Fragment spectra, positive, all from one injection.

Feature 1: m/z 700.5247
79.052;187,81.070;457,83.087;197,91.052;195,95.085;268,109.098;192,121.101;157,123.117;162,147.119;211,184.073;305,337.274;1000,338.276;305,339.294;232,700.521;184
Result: Composition C39H75NO7P+; not identified further. Likely class: Glycerophospholipids. Observed at 505 s.

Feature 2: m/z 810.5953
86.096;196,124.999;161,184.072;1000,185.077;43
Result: C46H85NO8P+; most likely C46H84NO8P as [M+H]+. No structure assigned. Likely class: Glycerophospholipids. Observed at 506 s.

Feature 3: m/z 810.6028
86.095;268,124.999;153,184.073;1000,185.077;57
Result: C46H85NO8P+; most likely C46H84NO8P as [M+H]+. No structure assigned. Likely class: Glycerophospholipids. Observed at 507 s.

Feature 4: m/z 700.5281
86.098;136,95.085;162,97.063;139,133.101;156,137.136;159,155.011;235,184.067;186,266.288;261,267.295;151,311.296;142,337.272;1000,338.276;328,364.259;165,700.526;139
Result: Composition C39H75NO7P+; not identified further. Likely class: Glycerophospholipids. Observed at 507 s.

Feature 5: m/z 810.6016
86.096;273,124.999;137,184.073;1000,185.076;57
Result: C46H85NO8P+; most likely C46H84NO8P as [M+H]+. No structure assigned. Likely class: Glycerophospholipids. Observed at 507 s.

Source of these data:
Organism or sample type: Mus musculus
Instrument: maXis
This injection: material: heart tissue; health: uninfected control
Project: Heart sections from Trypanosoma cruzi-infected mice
